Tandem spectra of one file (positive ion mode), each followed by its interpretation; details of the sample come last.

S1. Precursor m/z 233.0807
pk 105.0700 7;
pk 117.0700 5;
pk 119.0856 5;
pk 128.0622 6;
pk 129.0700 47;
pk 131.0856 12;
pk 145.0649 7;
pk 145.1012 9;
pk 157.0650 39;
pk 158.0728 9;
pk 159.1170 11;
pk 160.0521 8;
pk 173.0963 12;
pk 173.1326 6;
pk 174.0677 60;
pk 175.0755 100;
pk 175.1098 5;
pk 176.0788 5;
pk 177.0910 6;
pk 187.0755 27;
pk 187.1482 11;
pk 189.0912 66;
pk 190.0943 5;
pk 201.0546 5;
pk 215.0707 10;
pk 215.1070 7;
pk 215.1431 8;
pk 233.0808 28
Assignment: C13H13O4+; most likely C13H12O4 as [M+H]+. No structure assigned. (p = 0.90). It comes off at 175 s.
Peak assignments: m/z 233.0808 precursor; m/z 215.0707 C13H11O3+ (H2O lost); m/z 201.0546 C12H9O3+ (CH4O lost); m/z 189.0912 C12H13O2+ (CO2 lost); m/z 187.0755 C12H11O2+ (CH2O2 lost); m/z 177.0910 C11H13O2+ (C2O2 lost); m/z 175.0755 C11H11O2+ (C2H2O2 lost); m/z 174.0677 C11H10O2+•; m/z 157.0650 C11H9O+ (C2H4O3 lost); m/z 145.0649 C10H9O+ (C3H4O3 lost); m/z 129.0700 C10H9+ (C3H4O4 lost); m/z 119.0856 C9H11+ (C4H2O4 lost); m/z 117.0700 C9H9+ (C4H4O4 lost); m/z 105.0700 C8H9+ (C5H4O4 lost)

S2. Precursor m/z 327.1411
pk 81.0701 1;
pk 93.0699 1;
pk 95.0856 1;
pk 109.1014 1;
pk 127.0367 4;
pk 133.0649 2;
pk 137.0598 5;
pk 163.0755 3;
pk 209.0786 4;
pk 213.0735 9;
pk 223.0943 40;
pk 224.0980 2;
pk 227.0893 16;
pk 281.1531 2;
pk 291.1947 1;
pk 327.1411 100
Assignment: C14H24NaO7+; most likely C14H24O7 as [M+Na]+. No structure assigned. (p = 0.92). It comes off at 177 s.
Peak assignments: m/z 327.1411 precursor; m/z 227.0893 C9H16NaO5+ (C5H8O2 lost); m/z 223.0943 C10H16NaO4+ (C4H8O3 lost); m/z 213.0735 C8H14NaO5+ (C6H10O2 lost); m/z 209.0786 C9H14NaO4+ (C5H10O3 lost); m/z 163.0755 C10H11O2+ (C4H13NaO5 lost); m/z 137.0598 C8H9O2+ (C6H15NaO5 lost); m/z 127.0367 C4H8NaO3+
Chance of each structure for C14H24O7 [M+Na]+: 0.23 CCOC(=O)CC(C)OC(=O)CC(C)OC(=O)CC(C)O; 0.03 6-[4-(4-hydroxybutanoyloxy)butanoyloxy]hexanoic acid, O=C(O)CCCCCOC(=O)CCCOC(=O)CCCO; 0.74 other

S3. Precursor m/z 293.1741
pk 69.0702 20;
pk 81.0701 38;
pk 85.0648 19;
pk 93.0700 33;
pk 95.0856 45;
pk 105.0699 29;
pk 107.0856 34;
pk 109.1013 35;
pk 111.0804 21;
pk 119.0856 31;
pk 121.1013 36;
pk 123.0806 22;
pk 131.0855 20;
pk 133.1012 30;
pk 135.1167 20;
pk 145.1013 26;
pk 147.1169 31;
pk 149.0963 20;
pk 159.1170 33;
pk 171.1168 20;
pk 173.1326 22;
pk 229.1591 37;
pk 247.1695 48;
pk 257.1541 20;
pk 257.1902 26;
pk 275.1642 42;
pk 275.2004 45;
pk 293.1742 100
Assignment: Ion formula C17H25O4+; adduct and structure open. (p = 0.97). It comes off at 178 s.
Peak assignments: m/z 293.1742 precursor; m/z 275.1642 C17H23O3+ (H2O lost); m/z 257.1541 C17H21O2+ (2 H2O lost); m/z 247.1695 C16H23O2+ (CH2O2 lost); m/z 229.1591 C16H21O+ (CH2O2 + H2O lost); m/z 171.1168 C13H15+ (C4H10O4 lost); m/z 149.0963 C10H13O+ (C7H12O3 lost); m/z 123.0806 C8H11O+ (C9H14O3 lost); m/z 119.0856 C9H11+ (C8H14O4 lost); m/z 111.0804 C7H11O+ (C10H14O3 lost); m/z 109.1013 C8H13+ (C9H12O4 lost); m/z 107.0856 C8H11+ (C9H14O4 lost); m/z 105.0699 C8H9+ (C9H16O4 lost); m/z 95.0856 C7H11+ (C10H14O4 lost); m/z 93.0700 C7H9+; m/z 85.0648 C5H9O+; m/z 81.0701 C6H9+; m/z 69.0702 C5H9+

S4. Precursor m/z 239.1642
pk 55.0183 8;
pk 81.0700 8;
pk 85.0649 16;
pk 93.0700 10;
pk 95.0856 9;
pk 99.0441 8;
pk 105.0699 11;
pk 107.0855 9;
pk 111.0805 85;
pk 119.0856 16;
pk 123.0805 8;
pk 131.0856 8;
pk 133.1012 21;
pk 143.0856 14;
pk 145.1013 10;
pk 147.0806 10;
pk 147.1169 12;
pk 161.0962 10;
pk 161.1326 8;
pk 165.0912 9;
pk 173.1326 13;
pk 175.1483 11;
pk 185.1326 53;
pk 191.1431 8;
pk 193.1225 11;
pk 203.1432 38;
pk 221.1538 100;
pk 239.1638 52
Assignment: Ion formula C14H23O3+; adduct and structure open. (p = 1.00). It comes off at 173 s.
Peak assignments: m/z 239.1638 precursor; m/z 221.1538 C14H21O2+ (H2O lost); m/z 203.1432 C14H19O+ (2 H2O lost); m/z 193.1225 C12H17O2+ (C2H6O lost); m/z 191.1431 C13H19O+ (CH4O2 lost); m/z 185.1326 C14H17+ (3 H2O lost); m/z 175.1483 C13H19+ (CH2O2 + H2O lost); m/z 165.0912 C10H13O2+ (C4H10O lost); m/z 161.1326 C12H17+ (C2H6O3 lost); m/z 161.0962 C11H13O+ (C3H10O2 lost); m/z 143.0856 C11H11+ (C3H12O3 lost); m/z 123.0805 C8H11O+ (C6H12O2 lost); m/z 119.0856 C9H11+ (C5H12O3 lost); m/z 111.0805 C7H11O+ (C7H12O2 lost); m/z 107.0855 C8H11+ (C6H12O3 lost); m/z 105.0699 C8H9+ (C6H14O3 lost); m/z 99.0441 C5H7O2+ (C9H16O lost); m/z 95.0856 C7H11+ (C7H12O3 lost); m/z 93.0700 C7H9+ (C7H14O3 lost); m/z 85.0649 C5H9O+ (C9H14O2 lost); m/z 81.0700 C6H9+ (C8H14O3 lost); m/z 55.0183 C3H3O+ (C11H20O2 lost)

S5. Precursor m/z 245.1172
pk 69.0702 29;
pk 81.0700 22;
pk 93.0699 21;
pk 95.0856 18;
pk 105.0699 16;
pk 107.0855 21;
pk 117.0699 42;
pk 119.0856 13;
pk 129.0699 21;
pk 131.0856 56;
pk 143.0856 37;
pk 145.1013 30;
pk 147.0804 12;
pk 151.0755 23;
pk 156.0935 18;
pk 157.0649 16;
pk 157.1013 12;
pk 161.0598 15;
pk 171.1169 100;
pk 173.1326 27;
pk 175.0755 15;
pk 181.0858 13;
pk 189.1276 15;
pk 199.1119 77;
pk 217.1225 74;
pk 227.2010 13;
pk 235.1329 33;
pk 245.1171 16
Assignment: Ion formula C15H17O3+; adduct and structure open. (p = 1.00). It comes off at 173 s.
Peak assignments: m/z 245.1171 precursor; m/z 217.1225 C14H17O2+ (CO lost); m/z 199.1119 C14H15O+ (CH2O2 lost); m/z 189.1276 C13H17O+ (C2O2 lost); m/z 181.0858 C10H13O3+ (C5H4 lost); m/z 175.0755 C11H11O2+ (C4H6O lost); m/z 171.1169 C13H15+ (C2H2O3 lost); m/z 161.0598 C10H9O2+ (C5H8O lost); m/z 157.1013 C12H13+ (C3H4O3 lost); m/z 157.0649 C11H9O+ (C4H8O2 lost); m/z 156.0935 C12H12+•; m/z 151.0755 C9H11O2+ (C6H6O lost); m/z 147.0804 C10H11O+ (C5H6O2 lost); m/z 143.0856 C11H11+ (C4H6O3 lost); m/z 129.0699 C10H9+ (C5H8O3 lost); m/z 119.0856 C9H11+ (C6H6O3 lost); m/z 117.0699 C9H9+ (C6H8O3 lost); m/z 107.0855 C8H11+ (C7H6O3 lost); m/z 105.0699 C8H9+ (C7H8O3 lost); m/z 95.0856 C7H11+ (C8H6O3 lost); m/z 93.0699 C7H9+ (C8H8O3 lost); m/z 81.0700 C6H9+ (C9H8O3 lost); m/z 69.0702 C5H9+ (C10H8O3 lost)

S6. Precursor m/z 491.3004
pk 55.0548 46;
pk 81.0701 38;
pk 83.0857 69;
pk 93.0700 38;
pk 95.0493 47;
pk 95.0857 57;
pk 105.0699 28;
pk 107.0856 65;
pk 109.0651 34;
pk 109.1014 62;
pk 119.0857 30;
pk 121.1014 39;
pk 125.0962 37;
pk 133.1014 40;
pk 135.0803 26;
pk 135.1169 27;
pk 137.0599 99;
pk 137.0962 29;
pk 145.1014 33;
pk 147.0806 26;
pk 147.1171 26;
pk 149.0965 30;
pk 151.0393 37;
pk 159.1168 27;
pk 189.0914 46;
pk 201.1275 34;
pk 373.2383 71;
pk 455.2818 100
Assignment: Ion formula C28H43O7+; adduct and structure open. (p = 0.96). It comes off at 179 s.
Peak assignments: m/z 455.2818 C28H39O5+ (2 H2O lost); m/z 373.2383 C23H33O4+ (C5H10O3 lost); m/z 201.1275 C14H17O+; m/z 189.0914 C12H13O2+; m/z 151.0393 C8H7O3+; m/z 149.0965 C10H13O+; m/z 147.0806 C10H11O+; m/z 137.0962 C9H13O+; m/z 137.0599 C8H9O2+; m/z 135.0803 C9H11O+; m/z 125.0962 C8H13O+; m/z 119.0857 C9H11+; m/z 109.1014 C8H13+; m/z 109.0651 C7H9O+; m/z 107.0856 C8H11+; m/z 105.0699 C8H9+; m/z 95.0857 C7H11+; m/z 95.0493 C6H7O+; m/z 93.0700 C7H9+; m/z 83.0857 C6H11+; m/z 81.0701 C6H9+; m/z 55.0548 C4H7+
Chance of each structure for C28H42O7 [M+H]+: 0.13 Hemibrevetoxin B, C=CC=CCCC1OC2CCC3(C)OC4C(O)CC(CC(=C)C=O)OC4CC3OC2CCC1(C)O; 0.87 other

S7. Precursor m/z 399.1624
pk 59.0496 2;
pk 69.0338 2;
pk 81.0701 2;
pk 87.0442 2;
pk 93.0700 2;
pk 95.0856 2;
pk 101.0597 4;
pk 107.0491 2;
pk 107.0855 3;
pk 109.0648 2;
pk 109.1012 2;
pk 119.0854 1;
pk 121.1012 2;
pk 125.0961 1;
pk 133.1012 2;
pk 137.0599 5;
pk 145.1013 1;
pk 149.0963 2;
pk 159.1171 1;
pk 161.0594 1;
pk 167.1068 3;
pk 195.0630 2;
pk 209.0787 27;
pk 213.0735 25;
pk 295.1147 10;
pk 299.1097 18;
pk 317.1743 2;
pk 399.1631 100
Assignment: C17H28NaO9+; most likely C17H28O9 as [M+Na]+. No structure assigned. Class: Carboxylic acids and derivatives. (p = 0.96). It comes off at 181 s.
Peak assignments: m/z 399.1631 precursor; m/z 299.1097 C12H20NaO7+ (C5H8O2 lost); m/z 295.1147 C13H20NaO6+ (C4H8O3 lost); m/z 213.0735 C8H14NaO5+ (C9H14O4 lost); m/z 209.0787 C9H14NaO4+ (C8H14O5 lost); m/z 195.0630 C8H12NaO4+; m/z 167.1068 C10H15O2+; m/z 161.0594 C10H9O2+; m/z 149.0963 C10H13O+; m/z 137.0599 C8H9O2+; m/z 125.0961 C8H13O+; m/z 119.0854 C9H11+; m/z 109.1012 C8H13+; m/z 109.0648 C7H9O+; m/z 107.0855 C8H11+; m/z 107.0491 C7H7O+; m/z 101.0597 C5H9O2+; m/z 95.0856 C7H11+; m/z 93.0700 C7H9+; m/z 87.0442 C4H7O2+; m/z 81.0701 C6H9+; m/z 69.0338 C4H5O+; m/z 59.0496 C3H7O+
Chance of each structure for C17H28O9 [M+Na]+: 0.15 COC(=O)CC(C)OC(=O)CC(C)OC(=O)CC(C)OC(=O)CC(C)O (in silico); 0.85 other

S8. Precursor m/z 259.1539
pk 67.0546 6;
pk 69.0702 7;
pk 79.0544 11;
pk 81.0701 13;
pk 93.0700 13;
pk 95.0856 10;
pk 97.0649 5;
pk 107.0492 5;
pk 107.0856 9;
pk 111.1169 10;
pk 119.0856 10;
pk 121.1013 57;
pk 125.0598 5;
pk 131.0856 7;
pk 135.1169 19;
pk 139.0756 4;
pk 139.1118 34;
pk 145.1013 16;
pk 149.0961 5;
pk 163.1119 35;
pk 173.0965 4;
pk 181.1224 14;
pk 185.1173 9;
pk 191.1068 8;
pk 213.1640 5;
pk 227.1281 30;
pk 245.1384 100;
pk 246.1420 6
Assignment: C13H23O5+; most likely C13H22O5 as [M+H]+. No structure assigned. (p = 0.96). It comes off at 178 s.
Peak assignments: m/z 245.1384 C12H21O5+ (CH2 lost); m/z 227.1281 C12H19O4+ (CH4O lost); m/z 191.1068 C12H15O2+ (CH8O3 lost); m/z 185.1173 C10H17O3+ (C3H6O2 lost); m/z 181.1224 C11H17O2+ (C2H6O3 lost); m/z 173.0965 C12H13O+ (CH10O4 lost); m/z 163.1119 C11H15O+ (C2H8O4 lost); m/z 149.0961 C10H13O+ (C3H10O4 lost); m/z 139.1118 C9H15O+ (C4H8O4 lost); m/z 139.0756 C8H11O2+ (C5H12O3 lost); m/z 125.0598 C7H9O2+ (C6H14O3 lost); m/z 119.0856 C9H11+ (C4H12O5 lost); m/z 111.1169 C8H15+ (C5H8O5 lost); m/z 107.0856 C8H11+ (C5H12O5 lost); m/z 107.0492 C7H7O+ (C6H16O4 lost); m/z 97.0649 C6H9O+ (C7H14O4 lost); m/z 95.0856 C7H11+ (C6H12O5 lost); m/z 93.0700 C7H9+ (C6H14O5 lost); m/z 81.0701 C6H9+ (C7H14O5 lost); m/z 79.0544 C6H7+ (C7H16O5 lost); m/z 69.0702 C5H9+ (C8H14O5 lost); m/z 67.0546 C5H7+ (C8H16O5 lost)

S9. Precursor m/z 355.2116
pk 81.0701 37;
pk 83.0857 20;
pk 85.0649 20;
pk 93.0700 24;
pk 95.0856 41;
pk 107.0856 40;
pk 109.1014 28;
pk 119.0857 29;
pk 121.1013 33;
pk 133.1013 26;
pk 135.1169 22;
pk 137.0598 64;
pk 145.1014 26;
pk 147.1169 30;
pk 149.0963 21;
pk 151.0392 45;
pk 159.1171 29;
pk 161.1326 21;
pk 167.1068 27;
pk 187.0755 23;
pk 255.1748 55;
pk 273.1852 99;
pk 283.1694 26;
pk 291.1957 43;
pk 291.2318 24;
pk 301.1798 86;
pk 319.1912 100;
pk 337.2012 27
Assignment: Ion formula C19H31O6+; adduct and structure open. This ion alone may not settle the call. (p = 0.97). It comes off at 179 s.
Peak assignments: m/z 337.2012 C19H29O5+ (H2O lost); m/z 319.1912 C19H27O4+ (2 H2O lost); m/z 301.1798 C19H25O3+ (3 H2O lost); m/z 291.1957 C18H27O3+ (CH2O2 + H2O lost); m/z 283.1694 C19H23O2+ (H8O4 lost); m/z 273.1852 C18H25O2+ (CH6O4 lost); m/z 255.1748 C18H23O+ (CH8O5 lost); m/z 187.0755 C12H11O2+ (C7H20O4 lost); m/z 167.1068 C10H15O2+ (C9H16O4 lost); m/z 161.1326 C12H17+ (C7H14O6 lost); m/z 151.0392 C8H7O3+; m/z 149.0963 C10H13O+; m/z 137.0598 C8H9O2+; m/z 119.0857 C9H11+; m/z 109.1014 C8H13+; m/z 107.0856 C8H11+; m/z 95.0856 C7H11+; m/z 93.0700 C7H9+; m/z 85.0649 C5H9O+; m/z 83.0857 C6H11+; m/z 81.0701 C6H9+

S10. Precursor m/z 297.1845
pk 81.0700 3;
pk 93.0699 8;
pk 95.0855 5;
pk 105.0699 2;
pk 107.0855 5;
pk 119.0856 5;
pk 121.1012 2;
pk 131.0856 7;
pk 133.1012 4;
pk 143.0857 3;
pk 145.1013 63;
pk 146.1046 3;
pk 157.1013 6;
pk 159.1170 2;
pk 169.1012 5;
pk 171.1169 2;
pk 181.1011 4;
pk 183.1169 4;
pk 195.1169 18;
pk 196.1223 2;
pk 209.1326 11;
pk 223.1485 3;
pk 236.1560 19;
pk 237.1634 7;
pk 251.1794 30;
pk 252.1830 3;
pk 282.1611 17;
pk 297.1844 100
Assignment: Ion formula C20H25O2+; adduct and structure open. Class: Prenol lipids. (p = 1.00). It comes off at 183 s.
Peak assignments: m/z 297.1844 precursor; m/z 282.1611 C19H22O2+•; m/z 251.1794 C19H23+ (CH2O2 lost); m/z 237.1634 C18H21+ (C2H4O2 lost); m/z 236.1560 C18H20+•; m/z 223.1485 C17H19+ (C3H6O2 lost); m/z 209.1326 C16H17+ (C4H8O2 lost); m/z 195.1169 C15H15+ (C5H10O2 lost); m/z 183.1169 C14H15+ (C6H10O2 lost); m/z 181.1011 C14H13+ (C6H12O2 lost); m/z 169.1012 C13H13+ (C7H12O2 lost); m/z 157.1013 C12H13+ (C8H12O2 lost); m/z 143.0857 C11H11+ (C9H14O2 lost); m/z 119.0856 C9H11+ (C11H14O2 lost); m/z 107.0855 C8H11+ (C12H14O2 lost); m/z 95.0855 C7H11+; m/z 93.0699 C7H9+; m/z 81.0700 C6H9+

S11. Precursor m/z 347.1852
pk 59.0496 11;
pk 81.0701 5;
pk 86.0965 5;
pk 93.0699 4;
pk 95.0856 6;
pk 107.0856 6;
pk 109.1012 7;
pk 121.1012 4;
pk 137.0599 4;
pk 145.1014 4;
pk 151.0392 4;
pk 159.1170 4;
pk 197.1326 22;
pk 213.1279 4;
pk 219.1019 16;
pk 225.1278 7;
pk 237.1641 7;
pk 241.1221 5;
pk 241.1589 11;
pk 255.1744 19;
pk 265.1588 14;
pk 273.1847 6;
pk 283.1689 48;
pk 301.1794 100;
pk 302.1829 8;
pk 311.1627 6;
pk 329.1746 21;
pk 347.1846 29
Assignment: Ion formula C20H27O5+; adduct and structure open. (p = 1.00). It comes off at 176 s.
Peak assignments: m/z 347.1846 precursor; m/z 329.1746 C20H25O4+ (H2O lost); m/z 301.1794 C19H25O3+ (CH2O2 lost); m/z 283.1689 C19H23O2+ (CH2O2 + H2O lost); m/z 273.1847 C18H25O2+ (C2H2O3 lost); m/z 265.1588 C19H21O+ (CH6O4 lost); m/z 255.1744 C18H23O+ (C2H4O4 lost); m/z 241.1589 C17H21O+ (C3H6O4 lost); m/z 241.1221 C16H17O2+ (C4H10O3 lost); m/z 237.1641 C18H21+ (C2H6O5 lost); m/z 225.1278 C16H17O+ (C4H10O4 lost); m/z 219.1019 C13H15O3+ (C7H12O2 lost); m/z 197.1326 C15H17+ (C5H10O5 lost); m/z 137.0599 C8H9O2+; m/z 109.1012 C8H13+; m/z 107.0856 C8H11+; m/z 95.0856 C7H11+; m/z 93.0699 C7H9+; m/z 81.0701 C6H9+; m/z 59.0496 C3H7O+

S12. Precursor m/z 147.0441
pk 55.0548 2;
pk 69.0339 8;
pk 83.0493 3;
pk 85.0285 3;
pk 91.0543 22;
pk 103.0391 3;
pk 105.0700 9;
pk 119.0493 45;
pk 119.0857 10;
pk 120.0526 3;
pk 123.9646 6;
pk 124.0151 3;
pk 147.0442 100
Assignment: Ion formula C9H7O2+; adduct and structure open. (p = 1.00). It comes off at 181 s.
Peak assignments: m/z 147.0442 precursor; m/z 119.0493 C8H7O+ (CO lost); m/z 91.0543 C7H7+ (C2O2 lost)

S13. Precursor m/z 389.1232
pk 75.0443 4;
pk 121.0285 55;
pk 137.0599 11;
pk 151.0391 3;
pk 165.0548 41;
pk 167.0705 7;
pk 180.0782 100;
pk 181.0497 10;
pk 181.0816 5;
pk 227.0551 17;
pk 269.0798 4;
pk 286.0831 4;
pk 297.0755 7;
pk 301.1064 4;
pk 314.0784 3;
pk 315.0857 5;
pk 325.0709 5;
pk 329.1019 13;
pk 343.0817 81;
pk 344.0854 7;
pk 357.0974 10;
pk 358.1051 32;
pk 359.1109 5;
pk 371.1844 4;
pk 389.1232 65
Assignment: Best ion formula, uncertain: C20H21O8+. (p = 0.75). It comes off at 177 s.
Peak assignments: m/z 389.1232 precursor; m/z 358.1051 C19H18O7+•; m/z 357.0974 C19H17O7+ (CH4O lost); m/z 343.0817 C18H15O7+ (C2H6O lost); m/z 329.1019 C18H17O6+ (C2H4O2 lost); m/z 325.0709 C18H13O6+ (C2H8O2 lost); m/z 315.0857 C17H15O6+ (C3H6O2 lost); m/z 297.0755 C17H13O5+ (C3H8O3 lost); m/z 227.0551 C10H11O6+ (C10H10O2 lost); m/z 181.0497 C9H9O4+; m/z 180.0782 C10H12O3+•; m/z 167.0705 C9H11O3+; m/z 165.0548 C9H9O3+; m/z 137.0599 C8H9O2+; m/z 121.0285 C7H5O2+

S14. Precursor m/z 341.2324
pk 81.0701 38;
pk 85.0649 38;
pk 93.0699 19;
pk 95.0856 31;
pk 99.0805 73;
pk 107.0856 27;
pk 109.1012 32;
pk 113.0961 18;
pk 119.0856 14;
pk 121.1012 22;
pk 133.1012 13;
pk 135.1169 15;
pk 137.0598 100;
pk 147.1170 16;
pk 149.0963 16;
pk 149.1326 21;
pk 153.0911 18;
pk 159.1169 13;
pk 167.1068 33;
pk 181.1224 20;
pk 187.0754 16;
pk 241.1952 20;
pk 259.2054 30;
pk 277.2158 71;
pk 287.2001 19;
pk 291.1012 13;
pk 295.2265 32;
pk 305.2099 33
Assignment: Ion formula C19H33O5+; adduct and structure open. (p = 0.97). It comes off at 182 s.
Peak assignments: m/z 305.2099 C19H29O3+ (2 H2O lost); m/z 295.2265 C18H31O3+ (CH2O2 lost); m/z 287.2001 C19H27O2+ (3 H2O lost); m/z 277.2158 C18H29O2+ (CH2O2 + H2O lost); m/z 259.2054 C18H27O+ (CH6O4 lost); m/z 241.1952 C18H25+ (CH8O5 lost); m/z 187.0754 C12H11O2+ (C7H22O3 lost); m/z 181.1224 C11H17O2+ (C8H16O3 lost); m/z 167.1068 C10H15O2+ (C9H18O3 lost); m/z 153.0911 C9H13O2+ (C10H20O3 lost); m/z 149.1326 C11H17+ (C8H16O5 lost); m/z 149.0963 C10H13O+ (C9H20O4 lost); m/z 137.0598 C8H9O2+; m/z 119.0856 C9H11+; m/z 113.0961 C7H13O+; m/z 109.1012 C8H13+; m/z 107.0856 C8H11+; m/z 99.0805 C6H11O+; m/z 95.0856 C7H11+; m/z 93.0699 C7H9+; m/z 85.0649 C5H9O+; m/z 81.0701 C6H9+

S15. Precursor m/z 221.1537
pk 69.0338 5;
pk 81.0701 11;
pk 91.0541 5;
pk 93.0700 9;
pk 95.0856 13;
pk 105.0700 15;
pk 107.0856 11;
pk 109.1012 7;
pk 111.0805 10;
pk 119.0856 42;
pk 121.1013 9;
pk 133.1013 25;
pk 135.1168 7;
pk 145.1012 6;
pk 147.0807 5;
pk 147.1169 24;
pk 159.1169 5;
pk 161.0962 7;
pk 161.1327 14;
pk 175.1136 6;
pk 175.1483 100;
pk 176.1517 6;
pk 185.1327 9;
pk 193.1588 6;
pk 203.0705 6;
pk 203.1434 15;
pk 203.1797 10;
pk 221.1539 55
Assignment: Ion formula C14H21O2+; adduct and structure open. (p = 1.00). It comes off at 174 s.
Peak assignments: m/z 221.1539 precursor; m/z 203.1434 C14H19O+ (H2O lost); m/z 193.1588 C13H21O+ (CO lost); m/z 185.1327 C14H17+ (2 H2O lost); m/z 175.1483 C13H19+ (CH2O2 lost); m/z 161.1327 C12H17+ (C2H4O2 lost); m/z 161.0962 C11H13O+ (C3H8O lost); m/z 147.0807 C10H11O+ (C4H10O lost); m/z 119.0856 C9H11+ (C5H10O2 lost); m/z 111.0805 C7H11O+ (C7H10O lost); m/z 109.1012 C8H13+ (C6H8O2 lost); m/z 107.0856 C8H11+ (C6H10O2 lost); m/z 105.0700 C8H9+ (C6H12O2 lost); m/z 95.0856 C7H11+ (C7H10O2 lost); m/z 93.0700 C7H9+ (C7H12O2 lost); m/z 91.0541 C7H7+ (C7H14O2 lost); m/z 81.0701 C6H9+ (C8H12O2 lost); m/z 69.0338 C4H5O+ (C10H16O lost)

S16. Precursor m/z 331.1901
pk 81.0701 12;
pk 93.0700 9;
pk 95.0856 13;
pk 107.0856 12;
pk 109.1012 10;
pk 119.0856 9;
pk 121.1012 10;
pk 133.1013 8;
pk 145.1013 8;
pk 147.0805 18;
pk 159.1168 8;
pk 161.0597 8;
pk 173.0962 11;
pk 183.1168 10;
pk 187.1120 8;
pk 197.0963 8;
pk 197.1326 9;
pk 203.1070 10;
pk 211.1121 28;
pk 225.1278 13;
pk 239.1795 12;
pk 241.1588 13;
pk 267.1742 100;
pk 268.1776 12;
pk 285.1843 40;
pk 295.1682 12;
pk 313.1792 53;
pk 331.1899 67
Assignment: Ion formula C20H27O4+; adduct and structure open. (p = 1.00). It comes off at 182 s.
Peak assignments: m/z 331.1899 precursor; m/z 313.1792 C20H25O3+ (H2O lost); m/z 295.1682 C20H23O2+ (2 H2O lost); m/z 285.1843 C19H25O2+ (CH2O2 lost); m/z 267.1742 C19H23O+ (CH2O2 + H2O lost); m/z 241.1588 C17H21O+ (C3H6O3 lost); m/z 239.1795 C18H23+ (C2H4O4 lost); m/z 225.1278 C16H17O+ (C4H10O3 lost); m/z 211.1121 C15H15O+ (C5H12O3 lost); m/z 203.1070 C13H15O2+ (C7H12O2 lost); m/z 197.1326 C15H17+ (C5H10O4 lost); m/z 197.0963 C14H13O+ (C6H14O3 lost); m/z 187.1120 C13H15O+ (C7H12O3 lost); m/z 183.1168 C14H15+ (C6H12O4 lost); m/z 173.0962 C12H13O+ (C8H14O3 lost); m/z 161.0597 C10H9O2+ (C10H18O2 lost); m/z 147.0805 C10H11O+ (C10H16O3 lost); m/z 119.0856 C9H11+; m/z 109.1012 C8H13+; m/z 107.0856 C8H11+; m/z 95.0856 C7H11+; m/z 93.0700 C7H9+; m/z 81.0701 C6H9+

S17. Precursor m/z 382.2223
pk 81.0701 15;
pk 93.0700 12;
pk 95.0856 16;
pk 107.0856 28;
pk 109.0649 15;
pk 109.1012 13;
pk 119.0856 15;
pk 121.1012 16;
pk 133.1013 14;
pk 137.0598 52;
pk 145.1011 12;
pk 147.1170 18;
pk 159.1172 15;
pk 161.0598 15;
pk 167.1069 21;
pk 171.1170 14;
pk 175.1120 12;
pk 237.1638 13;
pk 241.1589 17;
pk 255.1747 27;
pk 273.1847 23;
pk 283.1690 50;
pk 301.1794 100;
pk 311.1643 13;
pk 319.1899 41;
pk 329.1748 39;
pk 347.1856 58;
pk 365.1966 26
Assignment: C20H32NO6+; most likely C20H28O6 as [M+NH4]+. No structure assigned. (p = 0.95). It comes off at 173 s.
Peak assignments: m/z 365.1966 C20H29O6+ (NH3 lost); m/z 347.1856 C20H27O5+ (H2O + NH3 lost); m/z 329.1748 C20H25O4+ (2 H2O + NH3 lost); m/z 319.1899 C19H27O4+ (CH5NO2 lost); m/z 311.1643 C20H23O3+ (H9NO3 lost); m/z 301.1794 C19H25O3+ (CH7NO3 lost); m/z 283.1690 C19H23O2+ (CH9NO4 lost); m/z 273.1847 C18H25O2+ (C2H7NO4 lost); m/z 255.1747 C18H23O+ (C2H9NO5 lost); m/z 241.1589 C17H21O+ (C3H11NO5 lost); m/z 237.1638 C18H21+ (C2H11NO6 lost); m/z 175.1120 C12H15O+; m/z 171.1170 C13H15+; m/z 167.1069 C10H15O2+; m/z 161.0598 C10H9O2+; m/z 137.0598 C8H9O2+; m/z 119.0856 C9H11+; m/z 109.1012 C8H13+; m/z 109.0649 C7H9O+; m/z 107.0856 C8H11+; m/z 95.0856 C7H11+; m/z 93.0700 C7H9+; m/z 81.0701 C6H9+

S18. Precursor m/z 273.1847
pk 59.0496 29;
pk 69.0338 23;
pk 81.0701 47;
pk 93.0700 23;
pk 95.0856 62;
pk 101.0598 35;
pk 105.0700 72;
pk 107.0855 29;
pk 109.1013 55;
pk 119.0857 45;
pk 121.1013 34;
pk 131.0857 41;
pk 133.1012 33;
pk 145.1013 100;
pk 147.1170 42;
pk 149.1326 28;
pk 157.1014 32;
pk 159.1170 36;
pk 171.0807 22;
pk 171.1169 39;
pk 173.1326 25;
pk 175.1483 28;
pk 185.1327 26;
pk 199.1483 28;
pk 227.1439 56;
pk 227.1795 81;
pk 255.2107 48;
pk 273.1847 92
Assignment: Ion formula C18H25O2+; adduct and structure open. (p = 1.00). It comes off at 180 s.
Peak assignments: m/z 273.1847 precursor; m/z 227.1795 C17H23+ (CH2O2 lost); m/z 227.1439 C16H19O+ (C2H6O lost); m/z 199.1483 C15H19+ (C3H6O2 lost); m/z 185.1327 C14H17+ (C4H8O2 lost); m/z 175.1483 C13H19+ (C5H6O2 lost); m/z 171.1169 C13H15+ (C5H10O2 lost); m/z 171.0807 C12H11O+ (C6H14O lost); m/z 157.1014 C12H13+ (C6H12O2 lost); m/z 149.1326 C11H17+ (C7H8O2 lost); m/z 119.0857 C9H11+ (C9H14O2 lost); m/z 109.1013 C8H13+ (C10H12O2 lost); m/z 107.0855 C8H11+ (C10H14O2 lost); m/z 105.0700 C8H9+ (C10H16O2 lost); m/z 101.0598 C5H9O2+ (C13H16 lost); m/z 95.0856 C7H11+ (C11H14O2 lost); m/z 93.0700 C7H9+ (C11H16O2 lost); m/z 81.0701 C6H9+ (C12H16O2 lost); m/z 69.0338 C4H5O+; m/z 59.0496 C3H7O+

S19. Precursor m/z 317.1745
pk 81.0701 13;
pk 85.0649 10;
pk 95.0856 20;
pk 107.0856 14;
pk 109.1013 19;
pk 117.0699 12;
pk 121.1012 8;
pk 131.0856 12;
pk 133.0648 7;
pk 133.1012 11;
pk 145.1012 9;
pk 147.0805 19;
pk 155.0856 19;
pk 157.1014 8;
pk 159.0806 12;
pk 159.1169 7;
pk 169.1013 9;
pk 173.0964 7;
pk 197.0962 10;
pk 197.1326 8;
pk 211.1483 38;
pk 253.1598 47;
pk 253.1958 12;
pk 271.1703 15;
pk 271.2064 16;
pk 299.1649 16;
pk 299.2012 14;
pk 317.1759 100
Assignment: Ion formula C19H25O4+; adduct and structure open. (p = 0.99). It comes off at 174 s.
Peak assignments: m/z 317.1759 precursor; m/z 299.1649 C19H23O3+ (H2O lost); m/z 271.1703 C18H23O2+ (CH2O2 lost); m/z 253.1598 C18H21O+ (CH2O2 + H2O lost); m/z 211.1483 C16H19+ (C3H6O4 lost); m/z 197.1326 C15H17+ (C4H8O4 lost); m/z 197.0962 C14H13O+ (C5H12O3 lost); m/z 173.0964 C12H13O+ (C7H12O3 lost); m/z 169.1013 C13H13+ (C6H12O4 lost); m/z 159.0806 C11H11O+ (C8H14O3 lost); m/z 157.1014 C12H13+ (C7H12O4 lost); m/z 155.0856 C12H11+ (C7H14O4 lost); m/z 147.0805 C10H11O+ (C9H14O3 lost); m/z 133.0648 C9H9O+ (C10H16O3 lost); m/z 117.0699 C9H9+; m/z 109.1013 C8H13+; m/z 107.0856 C8H11+; m/z 95.0856 C7H11+; m/z 85.0649 C5H9O+; m/z 81.0701 C6H9+

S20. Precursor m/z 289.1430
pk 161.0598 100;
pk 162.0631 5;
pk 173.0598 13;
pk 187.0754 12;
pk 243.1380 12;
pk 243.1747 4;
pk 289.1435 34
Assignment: Ion formula C17H21O4+; adduct and structure open. Class: Prenol lipids. (p = 1.00). It comes off at 183 s.
Peak assignments: m/z 289.1435 precursor; m/z 243.1380 C16H19O2+ (CH2O2 lost); m/z 187.0754 C12H11O2+ (C5H10O2 lost); m/z 173.0598 C11H9O2+ (C6H12O2 lost); m/z 161.0598 C10H9O2+ (C7H12O2 lost)

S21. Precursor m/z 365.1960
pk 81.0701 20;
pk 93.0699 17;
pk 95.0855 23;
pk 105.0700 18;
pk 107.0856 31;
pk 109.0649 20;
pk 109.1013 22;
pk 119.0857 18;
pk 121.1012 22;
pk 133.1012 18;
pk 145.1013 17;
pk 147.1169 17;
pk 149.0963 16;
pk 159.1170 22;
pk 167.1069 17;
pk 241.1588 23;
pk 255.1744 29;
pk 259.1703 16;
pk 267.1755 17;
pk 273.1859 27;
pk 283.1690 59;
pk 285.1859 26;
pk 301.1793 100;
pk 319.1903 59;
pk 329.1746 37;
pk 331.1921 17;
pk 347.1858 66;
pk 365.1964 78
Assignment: Ion formula C20H29O6+; adduct and structure open. Class: Prenol lipids. (p = 1.00) May be an in-source fragment of S17. It comes off at 173 s.
Peak assignments: m/z 365.1964 precursor; m/z 347.1858 C20H27O5+ (H2O lost); m/z 329.1746 C20H25O4+ (2 H2O lost); m/z 319.1903 C19H27O4+ (CH2O2 lost); m/z 301.1793 C19H25O3+ (CH2O2 + H2O lost); m/z 285.1859 C19H25O2+ (CH4O4 lost); m/z 283.1690 C19H23O2+ (CH6O4 lost); m/z 273.1859 C18H25O2+ (C2H4O4 lost); m/z 267.1755 C19H23O+ (CH6O5 lost); m/z 259.1703 C17H23O2+ (C3H6O4 lost); m/z 255.1744 C18H23O+ (C2H6O5 lost); m/z 241.1588 C17H21O+ (C3H8O5 lost); m/z 167.1069 C10H15O2+ (C10H14O4 lost); m/z 149.0963 C10H13O+; m/z 119.0857 C9H11+; m/z 109.1013 C8H13+; m/z 109.0649 C7H9O+; m/z 107.0856 C8H11+; m/z 105.0700 C8H9+; m/z 95.0855 C7H11+; m/z 93.0699 C7H9+; m/z 81.0701 C6H9+

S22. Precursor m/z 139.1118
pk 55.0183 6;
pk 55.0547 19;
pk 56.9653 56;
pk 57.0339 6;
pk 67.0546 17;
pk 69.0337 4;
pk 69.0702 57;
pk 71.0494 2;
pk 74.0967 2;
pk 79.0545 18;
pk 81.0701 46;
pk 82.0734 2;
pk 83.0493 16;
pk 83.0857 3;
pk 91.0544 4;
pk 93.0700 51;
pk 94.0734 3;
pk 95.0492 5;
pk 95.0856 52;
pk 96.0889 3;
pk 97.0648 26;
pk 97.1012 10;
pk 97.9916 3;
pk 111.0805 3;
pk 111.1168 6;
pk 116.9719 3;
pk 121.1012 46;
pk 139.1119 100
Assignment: Ion formula C9H15O+; adduct and structure open. (p = 1.00). It comes off at 181 s.
Peak assignments: m/z 139.1119 precursor; m/z 111.1168 C8H15+ (CO lost); m/z 111.0805 C7H11O+ (C2H4 lost); m/z 97.1012 C7H13+ (C2H2O lost); m/z 97.0648 C6H9O+ (C3H6 lost); m/z 95.0856 C7H11+ (C2H4O lost); m/z 95.0492 C6H7O+ (C3H8 lost); m/z 93.0700 C7H9+ (C2H6O lost); m/z 91.0544 C7H7+ (C2H8O lost); m/z 83.0857 C6H11+ (C3H4O lost); m/z 83.0493 C5H7O+ (C4H8 lost); m/z 81.0701 C6H9+ (C3H6O lost); m/z 79.0545 C6H7+ (C3H8O lost); m/z 71.0494 C4H7O+ (C5H8 lost); m/z 69.0702 C5H9+ (C4H6O lost); m/z 69.0337 C4H5O+ (C5H10 lost); m/z 67.0546 C5H7+ (C4H8O lost); m/z 57.0339 C3H5O+ (C6H10 lost); m/z 55.0547 C4H7+ (C5H8O lost); m/z 55.0183 C3H3O+ (C6H12 lost)

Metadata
Source given for the study: environmental samples
Acquired on: Q Exactive
Study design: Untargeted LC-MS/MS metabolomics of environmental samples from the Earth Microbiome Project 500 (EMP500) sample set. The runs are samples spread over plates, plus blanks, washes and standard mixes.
Preparation in this study: C18 reversed-phase UHPLC on a Thermo Q Exactive, positive-mode data-dependent LC-MS/MS.
This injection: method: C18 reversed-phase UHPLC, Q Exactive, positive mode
Dataset: EMP 500 Metabolomics
Keywords: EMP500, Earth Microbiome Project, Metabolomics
